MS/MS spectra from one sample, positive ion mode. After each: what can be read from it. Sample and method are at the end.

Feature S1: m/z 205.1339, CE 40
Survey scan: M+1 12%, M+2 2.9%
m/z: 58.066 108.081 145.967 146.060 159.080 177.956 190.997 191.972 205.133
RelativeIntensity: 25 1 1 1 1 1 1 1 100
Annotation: Ion C12H17N2O+, likely [M+H]+ of C12H16N2O; structure open. Elutes at 0.9 min.
Candidates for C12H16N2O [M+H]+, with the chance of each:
- 49% N-Methylcytisine, CN1CC2CC(C1)c1cccc(=O)n1C2
- 51% other

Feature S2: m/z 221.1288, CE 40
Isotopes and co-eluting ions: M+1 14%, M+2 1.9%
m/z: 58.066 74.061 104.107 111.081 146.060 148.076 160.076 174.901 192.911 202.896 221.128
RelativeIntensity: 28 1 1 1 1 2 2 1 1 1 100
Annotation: Ion C12H17N2O2+, likely [M+H]+ of C12H16N2O2; structure open. Elutes at 0.9 min.
Candidates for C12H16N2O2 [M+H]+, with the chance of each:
- 46% O=c1cccc2n1CC1CC2CN(CO)C1
- 3% C[N+]1([O-])CC2CC(C1)c1cccc(=O)n1C2
- 51% other

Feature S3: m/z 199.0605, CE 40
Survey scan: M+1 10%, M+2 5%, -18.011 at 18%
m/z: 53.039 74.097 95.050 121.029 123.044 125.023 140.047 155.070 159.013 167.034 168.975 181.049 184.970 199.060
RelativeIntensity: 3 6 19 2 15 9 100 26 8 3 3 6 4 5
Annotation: Syringic acid, C9H10O5, [M+H]+, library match (level 2). SMILES COc1cc(C(=O)O)cc(OC)c1O. Belongs to Benzene and substituted derivatives. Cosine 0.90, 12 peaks. Elutes at 0.9 min.

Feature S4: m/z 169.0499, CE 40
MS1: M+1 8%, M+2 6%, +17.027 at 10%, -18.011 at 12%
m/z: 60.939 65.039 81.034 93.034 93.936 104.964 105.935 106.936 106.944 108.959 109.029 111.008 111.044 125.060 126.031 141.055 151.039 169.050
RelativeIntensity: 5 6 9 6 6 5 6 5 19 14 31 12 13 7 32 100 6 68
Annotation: Ion C8H9O4+, likely [M+H]+ of C8H8O4; structure open. Elutes at 0.9 min.
Candidates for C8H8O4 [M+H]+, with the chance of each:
- 30% 2,6-Dimethoxyquinone, COC1=CC(=O)C=C(OC)C1=O
- 17% 2,5-Dimethoxy-1,4-benzoquinone, COC1=CC(=O)C(OC)=CC1=O
- 9% 4,5-dimethoxycyclohexa-3,5-diene-1,2-dione, COC1=CC(=O)C(=O)C=C1OC
- 5% 3,5-dimethoxycyclohexa-3,5-diene-1,2-dione, COC1=CC(=O)C(=O)C(OC)=C1
- 39% other

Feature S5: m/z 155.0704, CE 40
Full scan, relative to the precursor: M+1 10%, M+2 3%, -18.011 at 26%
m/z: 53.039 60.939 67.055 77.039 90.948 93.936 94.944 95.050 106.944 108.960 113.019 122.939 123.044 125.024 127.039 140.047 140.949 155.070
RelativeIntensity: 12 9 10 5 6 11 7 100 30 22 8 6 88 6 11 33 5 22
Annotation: Ion formula C8H11O3+; adduct and structure open. May be an in-source fragment. Elutes at 0.9 min.

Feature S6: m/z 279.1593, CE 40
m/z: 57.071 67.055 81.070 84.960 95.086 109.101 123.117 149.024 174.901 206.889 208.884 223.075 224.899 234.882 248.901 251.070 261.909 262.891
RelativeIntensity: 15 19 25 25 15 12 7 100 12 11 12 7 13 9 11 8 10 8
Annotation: Ion formula C16H23O4+; adduct and structure open. Class: Benzene and substituted derivatives. Elutes at 1.0 min.
Candidates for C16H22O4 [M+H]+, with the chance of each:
- 10% Dibutyl phthalate, CCCCOC(=O)c1ccccc1C(=O)OCCCC
- 3% Diisobutyl phthalate, CC(C)COC(=O)c1ccccc1C(=O)OCC(C)C
- 87% other

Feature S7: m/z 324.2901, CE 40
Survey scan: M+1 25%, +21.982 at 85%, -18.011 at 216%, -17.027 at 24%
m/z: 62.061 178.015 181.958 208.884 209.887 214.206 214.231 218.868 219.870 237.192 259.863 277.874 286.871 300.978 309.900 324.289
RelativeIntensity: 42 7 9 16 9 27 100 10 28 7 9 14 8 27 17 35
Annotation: [M+H]+ of NAE 18:2, C20H37NO2 (rule-based lipid annotation). Elutes at 1.0 min.

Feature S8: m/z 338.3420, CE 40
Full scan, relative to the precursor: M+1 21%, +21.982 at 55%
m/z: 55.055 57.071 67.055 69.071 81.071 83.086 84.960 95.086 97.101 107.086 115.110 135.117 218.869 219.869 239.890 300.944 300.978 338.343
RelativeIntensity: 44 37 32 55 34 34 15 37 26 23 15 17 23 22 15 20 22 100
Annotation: Ion formula C22H44NO+; adduct and structure open. Elutes at 1.0 min.

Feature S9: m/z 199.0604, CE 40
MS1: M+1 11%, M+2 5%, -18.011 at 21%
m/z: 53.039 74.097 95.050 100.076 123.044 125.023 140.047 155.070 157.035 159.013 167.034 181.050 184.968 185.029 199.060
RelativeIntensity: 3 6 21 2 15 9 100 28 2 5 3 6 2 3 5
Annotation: Level 2: Syringic acid | C9H10O5 | [M+H]+ | COc1cc(C(=O)O)cc(OC)c1O. Compound class: Benzene and substituted derivatives. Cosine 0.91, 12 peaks. Elutes at 1.1 min.

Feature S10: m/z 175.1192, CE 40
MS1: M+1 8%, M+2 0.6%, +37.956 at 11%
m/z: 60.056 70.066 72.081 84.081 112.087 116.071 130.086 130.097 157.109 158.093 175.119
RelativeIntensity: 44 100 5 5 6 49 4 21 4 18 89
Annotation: [M+H]+, C6H14N4O2, N(CCCC(N)C(=O)O)C(=N)N, Arginine [level 2]. Compound class: Organic acids and derivatives > Carboxylic acids and derivatives. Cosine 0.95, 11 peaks. Elutes at 1.2 min.

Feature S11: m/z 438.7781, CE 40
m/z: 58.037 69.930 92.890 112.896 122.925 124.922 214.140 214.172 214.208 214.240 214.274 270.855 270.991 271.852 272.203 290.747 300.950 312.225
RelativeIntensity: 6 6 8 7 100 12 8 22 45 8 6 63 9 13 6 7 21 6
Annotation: Unassigned. Elutes at 1.2 min.

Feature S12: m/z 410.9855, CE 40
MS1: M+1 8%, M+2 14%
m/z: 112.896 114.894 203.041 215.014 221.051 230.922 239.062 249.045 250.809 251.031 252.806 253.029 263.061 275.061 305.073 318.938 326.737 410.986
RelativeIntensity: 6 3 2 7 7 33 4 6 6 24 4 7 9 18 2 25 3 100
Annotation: No confident match or formula. Elutes at 1.2 min.

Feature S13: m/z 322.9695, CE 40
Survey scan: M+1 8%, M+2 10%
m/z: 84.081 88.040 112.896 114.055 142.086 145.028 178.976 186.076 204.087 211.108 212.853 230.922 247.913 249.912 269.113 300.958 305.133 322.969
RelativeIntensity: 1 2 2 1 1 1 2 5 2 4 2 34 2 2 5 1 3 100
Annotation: Not annotated. Elutes at 1.3 min.

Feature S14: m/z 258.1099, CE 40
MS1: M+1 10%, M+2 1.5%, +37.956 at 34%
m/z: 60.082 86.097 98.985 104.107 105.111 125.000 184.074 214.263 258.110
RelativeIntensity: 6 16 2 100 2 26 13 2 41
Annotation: No confident match or formula. Elutes at 1.3 min.

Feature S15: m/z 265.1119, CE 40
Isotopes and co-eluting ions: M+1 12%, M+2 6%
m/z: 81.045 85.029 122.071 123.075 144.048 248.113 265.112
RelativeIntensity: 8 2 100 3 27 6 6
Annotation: Ion formula C12H17N4OS+; adduct and structure open. Class: Diazines. Elutes at 1.6 min.

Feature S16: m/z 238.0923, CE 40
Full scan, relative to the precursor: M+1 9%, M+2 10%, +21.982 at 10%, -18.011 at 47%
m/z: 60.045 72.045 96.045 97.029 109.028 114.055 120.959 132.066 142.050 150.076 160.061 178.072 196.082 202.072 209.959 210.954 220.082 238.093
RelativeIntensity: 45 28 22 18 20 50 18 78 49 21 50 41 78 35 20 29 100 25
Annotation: Ion C8H16NO7+, likely [M+H]+ of C8H15NO7; structure open. Class: Carboxylic acids and derivatives. Elutes at 1.6 min.
Candidates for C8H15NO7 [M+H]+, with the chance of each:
- 27% N-acetyl-glucosaminic acid, CC(=O)NC(C(=O)O)C(O)C(O)C(O)CO
- 4% CC(=O)OC(C(N)C(=O)O)C(O)C(O)CO (in silico)
- 4% CC(=O)OC(C(O)CO)C(O)C(N)C(=O)O (in silico)
- 65% other

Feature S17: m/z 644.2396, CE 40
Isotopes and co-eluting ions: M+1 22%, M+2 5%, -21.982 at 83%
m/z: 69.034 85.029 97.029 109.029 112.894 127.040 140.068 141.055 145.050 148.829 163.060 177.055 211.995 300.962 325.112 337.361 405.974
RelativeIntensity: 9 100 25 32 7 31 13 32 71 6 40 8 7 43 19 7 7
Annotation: Ion C25H42NO18+, likely [M+NH4]+ of C25H38O18; structure open. Elutes at 1.6 min.
Candidates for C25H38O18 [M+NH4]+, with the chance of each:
- 7% COc1cc(O)ccc1OC1OC(COC2OC(COC3OC(CO)C(O)C(O)C3O)C(O)C(O)C2O)C(O)C(O)C1O
- 7% COc1cc(OC2OC(COC3OC(COC4OC(CO)C(O)C(O)C4O)C(O)C(O)C3O)C(O)C(O)C2O)ccc1O
- 6% COc1ccc(OC2OC(COC3OC(COC4OC(CO)C(O)C(O)C4O)C(O)C(O)C3O)C(O)C(O)C2O)cc1O
- 80% other

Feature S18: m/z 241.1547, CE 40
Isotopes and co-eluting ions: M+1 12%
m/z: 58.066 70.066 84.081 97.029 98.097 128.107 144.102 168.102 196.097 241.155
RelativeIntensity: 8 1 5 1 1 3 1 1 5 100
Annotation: Ion formula C12H21N2O3+; adduct and structure open. Class: Carboxylic acids and derivatives. Elutes at 1.6 min.
Candidates, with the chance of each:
- 30% N,N-dimethyl-prolyl-proline, C[N+]1(C)CCCC1C(=O)N1CCCC1C(=O)O as [M]+
- 3% CN(C)CCC=CC(=O)N1CCCC1C(=O)O as [M+H]+ (in silico)
- 67% other

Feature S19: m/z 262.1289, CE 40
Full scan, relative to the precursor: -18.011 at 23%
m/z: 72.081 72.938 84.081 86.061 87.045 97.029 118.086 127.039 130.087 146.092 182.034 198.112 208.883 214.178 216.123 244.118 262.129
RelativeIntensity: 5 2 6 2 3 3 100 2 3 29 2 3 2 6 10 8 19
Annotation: Ion formula C11H20NO6+; adduct and structure open. Class: Carboxylic acids and derivatives. Elutes at 1.6 min.

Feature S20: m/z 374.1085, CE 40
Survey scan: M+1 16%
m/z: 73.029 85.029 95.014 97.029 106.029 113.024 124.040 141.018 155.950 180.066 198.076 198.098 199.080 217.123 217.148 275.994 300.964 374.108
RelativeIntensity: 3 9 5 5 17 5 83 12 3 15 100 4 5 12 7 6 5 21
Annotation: Ion formula C15H20NO10+; adduct and structure open. Class: Organooxygen compounds. Elutes at 1.6 min.

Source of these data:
Organism or sample type: Triticum aestivum
MS platform: Thermo Q Exactive HF-X Orbitrap
Material: grain
Strain: Zhoumai 22
Extract: 80% methanol
Method: positive polarity, C18
This injection: sample source: wheat grains; cultivar: ZM22
Study: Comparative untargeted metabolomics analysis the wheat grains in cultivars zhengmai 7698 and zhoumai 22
